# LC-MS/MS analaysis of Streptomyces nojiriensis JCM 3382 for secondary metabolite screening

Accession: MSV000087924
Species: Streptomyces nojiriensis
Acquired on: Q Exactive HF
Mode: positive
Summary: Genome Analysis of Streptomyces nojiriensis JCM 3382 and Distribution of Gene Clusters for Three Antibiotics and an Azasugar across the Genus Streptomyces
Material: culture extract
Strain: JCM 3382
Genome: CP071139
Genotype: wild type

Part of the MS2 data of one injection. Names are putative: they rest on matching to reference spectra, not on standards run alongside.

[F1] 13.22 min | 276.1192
strong (>30%): 130.0501 [C5H8NO3+] 147.0766 [C5H11N2O3+]
medium (5-30%): 84.0451 [C4H6NO+] 84.0815 [C5H10N+] 84.9604 101.0714 [C4H9N2O+] 102.0556 [C4H8NO2+] 130.0864 [C6H12NO2+] 192.9402 194.9358 210.9507 212.9463 213.1231
weak (<5%): 57.0708 70.0659 [C4H8N+] 99.9876 113.9642 129.1024 [C6H13N2O+] 131.0536 147.1130 148.0607 [C5H10NO4+] 168.0658 196.0609 228.9616 230.9567 235.1697 241.0818 242.0660
What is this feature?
Ion formula C10H18N3O6+; adduct and structure open. Class: Carboxylic acids and derivatives. (p = 1.00)

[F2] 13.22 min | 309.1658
strong (>30%): 84.0815 [C5H10N+] 128.0708 [C6H10NO2+] 130.0865 [C6H12NO2+ (piece *CCCCC(N)C(=O)O)] 225.1236 [C11H17N2O3+ (loss of CH8O4)] 273.1448 [C12H21N2O5+ (loss of 2 H2O)]
medium (5-30%): 70.0660 81.0342 [C5H5O+] 84.9604 86.0971 [C5H12N+] 96.0451 [C5H6NO+] 110.0606 [C6H8NO+] 112.0508 117.0707 147.1127 [C6H15N2O2+ (piece *NCCCCC(N)C(=O)O)] 226.1270 255.1338 [C12H19N2O4+ (loss of 3 H2O)] 274.1477 291.1550 309.1661 [C12H25N2O7+ (precursor)]
weak (<5%): 57.0708 72.0815 82.0657 [C5H8N+] 84.0452 111.0443 [C6H7O2+] 129.0743 164.1070 [C10H14NO+] 175.1211 268.9222
Annotation?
[M+H]+, C12H24N2O7, C(CCCC(N)C(=O)O)NCC(=O)C(O)C(O)C(O)CO, fructosyl-lysine [level 2]. Belongs to Carboxylic acids and derivatives.

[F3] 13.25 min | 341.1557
strong (>30%): 72.0452 [C3H6NO+] 162.0762 [C6H12NO4+]
medium (5-30%): 70.0660 [C4H8N+] 96.0450 [C5H6NO+] 126.0552 [C6H8NO2+] 144.0656 [C6H10NO3+] 163.0802 180.0868 [C6H14NO5+] 306.1194 [C12H20NO8+ (loss of H2O + NH3)]
weak (<5%): 71.0863 72.0817 84.0449 84.0814 85.0290 86.0971 95.0860 98.0606 110.0717 127.0395 129.1024 203.1036 [C8H15N2O4+] 238.9622 240.0861 288.1075 301.1412
Best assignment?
Likely formula C12H24N2O9 ([M+H]+, ion C12H25N2O9+). Class: Organooxygen compounds. (p = 0.97).
Chance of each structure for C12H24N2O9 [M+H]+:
- Glycan Chitobiose, NC1C(OC2C(CO)OC(O)C(N)C2O)OC(CO)C(O)C1O 30%
- beta-GlcpN-(1->3)-GlcpN, NC1C(OC2C(N)C(O)OC(CO)C2O)OC(CO)C(O)C1O 8%
- lactosediamine, NC(C=O)C(O)C(OC1OC(CO)C(O)C(O)C1N)C(O)CO 6%
- NC1C(OC2OC(CO)C(O)C(O)C2N)OC(CO)C(O)C1O 4%
- NC1C(OC2C(O)CC(N)(O)OC2CO)OC(CO)C(O)C1O 4%
- none of these 48%

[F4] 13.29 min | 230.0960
strong (>30%): 60.0817 [C3H10N+] 70.0660 [C4H8N+] 127.0327 [C5H7N2S+] 186.1065 [C8H16N3S+ (loss of CO2)]
medium (5-30%): 57.0708 [C4H9+] 58.0660 [C3H8N+] 60.0453 [C2H6NO+] 72.0816 [C4H10N+] 84.0450 [C4H6NO+] 84.0814 [C5H10N+] 84.9605 86.0971 [C5H12N+] 105.9632 114.0667 [C4H8N3O+] 116.0708 [C5H10NO2+] 128.0708 [C6H10NO2+] 129.1026 [C6H13N2O+] 144.9472 149.9530 153.0298 174.9002 187.1084 190.9446 203.0707 208.9550 221.0819 228.0982 230.0957 [C9H16N3O2S+ (precursor)]
Identity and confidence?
Ion formula C9H16N3O2S+; adduct and structure open. (p = 0.94)

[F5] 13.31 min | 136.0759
strong (>30%): 136.0758 [C8H10NO+ (precursor)]
medium (5-30%): 81.0706 [C6H9+ (loss of C2HNO)] 93.0579 [C6H7N+•] 95.0497 [C6H7O+ (loss of C2H3N)] 95.0861 108.0813 [C7H10N+ (loss of CO)]
weak (<5%): 56.0504 [C3H6N+ (loss of C5H4O)] 62.0246 67.0550 [C5H7+ (loss of C3H3NO)] 69.0707 [C5H9+ (loss of C3HNO)] 70.0659 [C4H8N+ (loss of C4H2O)] 71.0299 74.0244 79.0549 [C6H7+ (loss of C2H3NO)] 82.0658 [C5H8N+ (loss of C3H2O)] 84.0451 [C4H6NO+ (loss of C4H4)] 84.0633 84.0816 88.0397 91.0549 [C7H7+ (loss of CH3NO)] 93.0703 [C7H9+ (loss of HNCO)] 94.0656 [C6H8N+ (loss of C2H2O)] 106.0654 [C7H8N+ (loss of CH2O)] 107.0859 109.1014 121.9664 123.9650 128.0710
What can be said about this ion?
Ion formula C8H10NO+; adduct and structure open. (p = 0.93)

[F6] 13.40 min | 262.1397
strong (>30%): 70.0659 [C4H8N+] 84.0815 [C5H10N+] 84.9602 85.0292 [C4H5O2+] 86.0971 [C5H12N+] 88.0399 [C3H6NO2+] 98.9847 129.1025 [C6H13N2O+] 130.0501 [C5H8NO3+] 130.0865 [C6H12NO2+] 147.1132 [C6H15N2O2+] 149.0234 262.1426 [C10H20N3O5+ (precursor)]
medium (5-30%): 57.0708 [C4H9+] 72.0452 [C3H6NO+] 72.0816 [C4H10N+] 84.0452 [C4H6NO+] 97.0289 [C5H5O2+] 109.0289 [C6H5O2+] 116.0709 [C5H10NO2+] 127.0396 [C6H7O3+] 198.9281 199.1077 [C9H15N2O3+ (loss of CH5NO2)] 203.0706 220.1059 222.0190 225.0437 237.9092
Which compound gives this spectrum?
Likely formula C10H19N3O5 ([M+H]+, ion C10H20N3O5+). (p = 0.91)

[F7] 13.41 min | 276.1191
strong (>30%): 130.0500 [C5H8NO3+] 147.0765 [C5H11N2O3+]
medium (5-30%): 84.0450 [C4H6NO+] 84.0814 [C5H10N+] 84.9602 101.0714 [C4H9N2O+] 102.0555 [C4H8NO2+] 130.0864 [C6H12NO2+] 192.9402 194.9359 210.9507 212.9463 213.1231
weak (<5%): 57.0708 70.0659 [C4H8N+] 71.0864 113.9642 129.1022 131.0533 147.1127 148.0607 [C5H10NO4+] 196.0608 213.0885 233.9668 235.1687 241.0820 242.0654 259.0929
Annotation?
Ion formula C10H18N3O6+; adduct and structure open. Class: Carboxylic acids and derivatives. (p = 1.00)

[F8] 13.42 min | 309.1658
strong (>30%): 84.0815 [C5H10N+] 128.0708 [C6H10NO2+] 130.0865 [C6H12NO2+] 225.1235 [C11H17N2O3+ (loss of CH8O4)] 273.1445 [C12H21N2O5+ (loss of 2 H2O)]
medium (5-30%): 57.0707 70.0660 72.0816 81.0343 [C5H5O+] 84.0451 84.9603 86.0971 [C5H12N+] 88.0399 96.0448 [C5H6NO+] 98.0606 [C5H8NO+] 110.0606 [C6H8NO+] 112.0511 113.0713 117.0704 129.1025 130.0497 146.0811 [C6H12NO3+] 147.1131 [C6H15N2O2+] 226.1269 255.1340 [C12H19N2O4+ (loss of 3 H2O)] 291.1561 [C12H23N2O6+ (loss of H2O)] 309.1670 [C12H25N2O7+ (precursor)]
weak (<5%): 111.0448 [C6H7O2+]
Best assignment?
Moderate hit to fructosyl-lysine, C(O)(C(=O)CNCCCCC(N)C(=O)O)C(O)C(O)CO; C12H24N2O7 as [M+H]+. The formula is firmer than the structure. Class: Organic acids and derivatives > Carboxylic acids and derivatives.

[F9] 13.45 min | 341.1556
strong (>30%): 72.0452 [C3H6NO+] 162.0762 [C6H12NO4+]
medium (5-30%): 70.0660 [C4H8N+] 84.0815 [C5H10N+] 96.0449 [C5H6NO+] 126.0552 [C6H8NO2+] 144.0656 [C6H10NO3+] 163.0798 180.0865 [C6H14NO5+] 306.1176
weak (<5%): 57.0708 72.0816 84.0451 [C4H6NO+] 85.0291 85.0655 86.0972 95.0860 98.0604 110.0714 116.0710 129.1024 145.0496 152.0572 196.9523 203.1035 229.0086 288.1071 301.1410
What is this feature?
Likely formula C12H24N2O9 ([M+H]+, ion C12H25N2O9+). Class: Organooxygen compounds. (p = 0.96).
Chance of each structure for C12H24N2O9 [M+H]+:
- Glycan Chitobiose, NC1C(OC2C(CO)OC(O)C(N)C2O)OC(CO)C(O)C1O 30%
- beta-GlcpN-(1->3)-GlcpN, NC1C(OC2C(N)C(O)OC(CO)C2O)OC(CO)C(O)C1O 8%
- lactosediamine, NC(C=O)C(O)C(OC1OC(CO)C(O)C(O)C1N)C(O)CO 6%
- NC1C(OC2OC(CO)C(O)C(O)C2N)OC(CO)C(O)C1O 4%
- NC1C(OC2C(O)CC(N)(O)OC2CO)OC(CO)C(O)C1O 4%
- none of these 48%

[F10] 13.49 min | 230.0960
strong (>30%): 60.0817 [C3H10N+] 70.0659 [C4H8N+] 127.0326 [C5H7N2S+] 186.1062 [C8H16N3S+ (loss of CO2)]
medium (5-30%): 57.0708 [C4H9+] 58.0660 [C3H8N+] 72.0815 [C4H10N+] 84.0450 [C4H6NO+] 84.0815 [C5H10N+] 84.9604 86.0971 [C5H12N+] 105.9633 116.0710 [C5H10NO2+] 128.0710 [C6H10NO2+] 129.1025 [C6H13N2O+] 144.9470 149.9524 153.0294 174.9008 185.0592 187.1085 188.9375 190.9443 201.1253 203.0701 208.9560 212.1103 228.0984
Annotation?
Ion formula C9H16N3O2S+; adduct and structure open. (p = 0.90)

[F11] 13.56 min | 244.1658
strong (>30%): 60.0817 [C3H10N+] 70.0659 [C4H8N+] 72.0815 [C4H10N+] 84.0815 [C5H10N+] 84.9604 86.0971 [C5H12N+] 110.0718 [C5H8N3+] 129.1025 [C6H13N2O+] 130.0082 141.0482 147.1129 [C6H15N2O2+ (loss of C5H7NO)] 162.9735 244.1658 [C11H22N3O3+ (precursor)]
medium (5-30%): 84.0451 [C4H6NO+] 88.0400 [C3H6NO2+] 98.9847 101.1078 [C5H13N2+] 116.0710 [C5H10NO2+] 130.0864 [C6H12NO2+] 148.0189 175.1191 179.9812 180.9839 200.1216 201.9246 203.9215 219.9350 242.2844
What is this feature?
Likely formula C11H21N3O3 ([M+H]+, ion C11H22N3O3+). Class: Carboxylic acids and derivatives. (p = 0.97)

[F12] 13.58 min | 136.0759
strong (>30%): 136.0758 [C8H10NO+ (precursor)]
medium (5-30%): 81.0705 [C6H9+ (loss of C2HNO)] 93.0579 [C6H7N+•] 95.0497 [C6H7O+ (loss of C2H3N)] 95.0860 108.0812 [C7H10N+ (loss of CO)]
weak (<5%): 56.0504 [C3H6N+ (loss of C5H4O)] 57.0707 62.0246 67.0551 [C5H7+ (loss of C3H3NO)] 69.0706 [C5H9+ (loss of C3HNO)] 70.0659 [C4H8N+ (loss of C4H2O)] 71.0299 74.0244 79.0550 [C6H7+ (loss of C2H3NO)] 82.0659 [C5H8N+ (loss of C3H2O)] 84.0450 [C4H6NO+ (loss of C4H4)] 84.0632 84.0814 91.0548 [C7H7+ (loss of CH3NO)] 93.0704 [C7H9+ (loss of HNCO)] 94.0659 [C6H8N+ (loss of C2H2O)] 106.0654 [C7H8N+ (loss of CH2O)] 107.0860 109.1013 120.9588 123.9646 128.0709
Identity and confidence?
Ion formula C8H10NO+; adduct and structure open. (p = 0.93)

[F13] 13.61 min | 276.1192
strong (>30%): 130.0501 [C5H8NO3+] 147.0765 [C5H11N2O3+]
medium (5-30%): 84.0450 [C4H6NO+] 84.0814 [C5H10N+] 84.9603 101.0714 [C4H9N2O+] 102.0554 [C4H8NO2+] 130.0865 [C6H12NO2+] 131.0538 192.9402 210.9506 212.9462 213.1235
weak (<5%): 57.0708 70.0659 [C4H8N+] 86.0970 113.9639 129.1025 148.0610 [C5H10NO4+] 148.0801 168.0655 175.1197 194.9354 196.0605 213.0882 235.1699 241.0829 242.0649
Identity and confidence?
Ion formula C10H18N3O6+; adduct and structure open. Class: Carboxylic acids and derivatives. (p = 1.00)

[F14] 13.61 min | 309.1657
strong (>30%): 84.0814 [C5H10N+] 128.0708 [C6H10NO2+] 130.0863 [C6H12NO2+] 225.1235 [C11H17N2O3+ (loss of CH8O4)] 273.1452 [C12H21N2O5+ (loss of 2 H2O)]
medium (5-30%): 59.0502 70.0660 72.0816 81.0343 [C5H5O+] 84.0452 84.9604 85.0289 [C4H5O2+] 86.0971 [C5H12N+] 96.0447 [C5H6NO+] 102.0554 110.0606 [C6H8NO+] 110.0715 112.0509 113.0713 117.0698 129.1023 147.1131 [C6H15N2O2+] 226.1265 263.0573 268.9216 291.1548 307.1883 309.1656 [C12H25N2O7+ (precursor)]
Best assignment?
Formula C12H24N2O7, ion [M+H]+. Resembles fructosyl-lysine (C(NCCCCC(N)C(=O)O)C(=O)C(O)C(O)C(O)CO) but not peak for peak; possibly an isomer. Belongs to Organic acids and derivatives / Carboxylic acids and derivatives.

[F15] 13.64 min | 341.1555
strong (>30%): 72.0452 [C3H6NO+] 162.0762 [C6H12NO4+]
medium (5-30%): 70.0659 [C4H8N+] 84.0813 [C5H10N+] 96.0448 [C5H6NO+] 126.0553 [C6H8NO2+] 144.0654 [C6H10NO3+] 163.0792 180.0867 [C6H14NO5+] 301.1418 306.1180
weak (<5%): 57.0708 60.0453 67.0550 72.0815 84.0451 [C4H6NO+] 85.0291 86.0970 [C5H12N+] 95.0861 [C7H11+] 98.0606 110.0719 127.0393 129.1027 145.0494 203.1030 238.9632 240.0863 276.8613
What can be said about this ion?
Likely formula C12H24N2O9 ([M+H]+, ion C12H25N2O9+). Class: Organooxygen compounds. (p = 0.96).
Chance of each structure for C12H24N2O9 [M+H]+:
- Glycan Chitobiose, NC1C(OC2C(CO)OC(O)C(N)C2O)OC(CO)C(O)C1O 30%
- beta-GlcpN-(1->3)-GlcpN, NC1C(OC2C(N)C(O)OC(CO)C2O)OC(CO)C(O)C1O 8%
- lactosediamine, NC(C=O)C(O)C(OC1OC(CO)C(O)C(O)C1N)C(O)CO 6%
- NC1C(OC2OC(CO)C(O)C(O)C2N)OC(CO)C(O)C1O 4%
- NC1C(OC2C(O)CC(N)(O)OC2CO)OC(CO)C(O)C1O 4%
- none of these 48%

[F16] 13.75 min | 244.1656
strong (>30%): 70.0659 [C4H8N+] 84.0815 [C5H10N+] 84.9604 86.0971 [C5H12N+] 129.1024 [C6H13N2O+] 130.0083 147.1126 [C6H15N2O2+ (loss of C5H7NO)] 162.9739 244.1653 [C11H22N3O3+ (precursor)]
medium (5-30%): 60.0817 [C3H10N+] 72.0816 [C4H10N+] 84.0451 [C4H6NO+] 88.0399 [C3H6NO2+] 98.0606 [C5H8NO+] 98.9847 101.1079 [C5H13N2+] 110.0717 [C5H8N3+] 116.0707 [C5H10NO2+] 128.9509 130.0866 [C6H12NO2+] 141.0483 148.0186 175.1192 180.9837 201.9236 203.9215 221.9309 242.2841
Best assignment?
Likely formula C11H21N3O3 ([M+H]+, ion C11H22N3O3+). Class: Carboxylic acids and derivatives. (p = 0.97)

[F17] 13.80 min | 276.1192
strong (>30%): 130.0501 [C5H8NO3+] 147.0766 [C5H11N2O3+]
medium (5-30%): 70.0659 [C4H8N+] 84.0451 [C4H6NO+] 84.0814 [C5H10N+] 84.9604 101.0715 [C4H9N2O+] 113.9640 130.0865 [C6H12NO2+] 131.0534 148.0606 [C5H10NO4+] 192.9402 210.9508 212.9462
weak (<5%): 57.0707 72.0816 86.0970 102.0554 [C4H8NO2+] 129.1025 148.0798 168.0657 194.9357 196.0610 213.0877 213.1232 235.1693 241.0829 242.0662
Which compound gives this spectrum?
Ion formula C10H18N3O6+; adduct and structure open. Class: Carboxylic acids and derivatives. (p = 1.00)

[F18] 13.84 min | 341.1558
strong (>30%): 162.0762 [C6H12NO4+]
medium (5-30%): 70.0659 [C4H8N+] 72.0452 [C3H6NO+] 85.0290 [C4H5O2+] 96.0450 [C5H6NO+] 126.0554 [C6H8NO2+] 144.0658 [C6H10NO3+] 163.0791 180.0869 [C6H14NO5+]
weak (<5%): 57.0707 67.0550 [C5H7+] 71.0864 84.0452 [C4H6NO+] 84.0815 [C5H10N+] 86.0971 95.0860 110.0718 116.0710 127.0390 129.1022 [C6H13N2O+] 152.0569 156.0776 203.1028 229.0088 238.9632 276.8636 301.1414 306.1195 [C12H20NO8+ (loss of H2O + NH3)]
Annotation?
Likely formula C12H24N2O9 ([M+H]+, ion C12H25N2O9+). Class: Organooxygen compounds. (p = 0.95).
Chance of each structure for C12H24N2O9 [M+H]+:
- Glycan Chitobiose, NC1C(OC2C(CO)OC(O)C(N)C2O)OC(CO)C(O)C1O 30%
- beta-GlcpN-(1->3)-GlcpN, NC1C(OC2C(N)C(O)OC(CO)C2O)OC(CO)C(O)C1O 8%
- lactosediamine, NC(C=O)C(O)C(OC1OC(CO)C(O)C(O)C1N)C(O)CO 6%
- NC1C(OC2OC(CO)C(O)C(O)C2N)OC(CO)C(O)C1O 4%
- NC1C(OC2C(O)CC(N)(O)OC2CO)OC(CO)C(O)C1O 4%
- none of these 48%

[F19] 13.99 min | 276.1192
strong (>30%): 130.0501 [C5H8NO3+] 147.0765 [C5H11N2O3+]
medium (5-30%): 70.0660 [C4H8N+] 84.0451 [C4H6NO+] 84.0815 [C5H10N+] 84.9602 101.0714 [C4H9N2O+] 102.0556 [C4H8NO2+] 113.9639 130.0864 [C6H12NO2+] 131.0533 192.9402 210.9509 212.9463 213.1232
weak (<5%): 72.0816 86.0970 129.1025 [C6H13N2O+] 148.0606 [C5H10NO4+] 148.0800 168.0657 194.9356 196.0609 213.0875 228.9610 235.1689 241.0822 242.0649
Best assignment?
Ion formula C10H18N3O6+; adduct and structure open. Class: Carboxylic acids and derivatives. (p = 1.00)

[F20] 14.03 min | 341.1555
strong (>30%): 72.0452 [C3H6NO+] 162.0762 [C6H12NO4+]
medium (5-30%): 70.0660 [C4H8N+] 84.0451 [C4H6NO+] 84.0815 [C5H10N+] 85.0291 [C4H5O2+] 86.0971 [C5H12N+] 96.0451 [C5H6NO+] 110.0716 126.0552 [C6H8NO2+] 144.0655 [C6H10NO3+] 180.0869 [C6H14NO5+] 203.1026 [C8H15N2O4+] 276.8624 301.1420
weak (<5%): 67.0552 [C5H7+] 69.0706 72.0815 [C4H10N+] 97.0291 98.0607 117.0700 127.0392 129.1026 [C6H13N2O+] 156.0772 163.0794 229.0092 232.8731 306.1163
Best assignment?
Likely formula C12H24N2O9 ([M+H]+, ion C12H25N2O9+). Class: Organooxygen compounds. (p = 0.95).
Chance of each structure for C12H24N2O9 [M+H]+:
- Glycan Chitobiose, NC1C(OC2C(CO)OC(O)C(N)C2O)OC(CO)C(O)C1O 30%
- beta-GlcpN-(1->3)-GlcpN, NC1C(OC2C(N)C(O)OC(CO)C2O)OC(CO)C(O)C1O 8%
- lactosediamine, NC(C=O)C(O)C(OC1OC(CO)C(O)C(O)C1N)C(O)CO 6%
- NC1C(OC2OC(CO)C(O)C(O)C2N)OC(CO)C(O)C1O 4%
- NC1C(OC2C(O)CC(N)(O)OC2CO)OC(CO)C(O)C1O 4%
- none of these 48%

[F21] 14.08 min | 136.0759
strong (>30%): 136.0758 [C8H10NO+ (precursor)]
medium (5-30%): 81.0706 [C6H9+ (loss of C2HNO)] 95.0497 [C6H7O+ (loss of C2H3N)] 95.0861 108.0812 [C7H10N+ (loss of CO)]
weak (<5%): 57.0709 62.0247 67.0550 [C5H7+ (loss of C3H3NO)] 69.0707 [C5H9+ (loss of C3HNO)] 71.0300 74.0245 79.0550 [C6H7+ (loss of C2H3NO)] 82.0660 [C5H8N+ (loss of C3H2O)] 84.0450 [C4H6NO+ (loss of C4H4)] 84.0633 84.0814 91.0548 [C7H7+ (loss of CH3NO)] 93.0579 [C6H7N+•] 93.0704 [C7H9+ (loss of HNCO)] 94.0659 [C6H8N+ (loss of C2H2O)] 106.0656 [C7H8N+ (loss of CH2O)] 107.0860 109.1016 120.9584 121.9665 122.9566 123.9643 128.0709
Best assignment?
Ion formula C8H10NO+; adduct and structure open. (p = 0.93)

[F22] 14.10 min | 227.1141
strong (>30%): 110.0717 [C5H8N3+] 142.9505
medium (5-30%): 57.0708 [C4H9+] 69.0707 [C5H9+] 70.0659 [C4H8N+] 72.0815 [C4H10N+] 83.0863 [C6H11+] 84.0814 [C5H10N+] 84.9602 86.0970 [C5H12N+] 95.0861 [C7H11+] 105.0704 109.1015 111.0750 113.9641 114.9566 128.9508 129.1026 [C6H13N2O+ (loss of C3H2N2O2)] 143.9192 143.9592 143.9965 156.0770 [C6H10N3O2+ (loss of C3H5NO)] 158.9540 163.9402 186.9409 209.1054 209.1280 227.1153 [C9H15N4O3+ (precursor)]
Which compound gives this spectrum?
Likely formula C9H14N4O3 ([M+H]+, ion C9H15N4O3+). (p = 0.98)
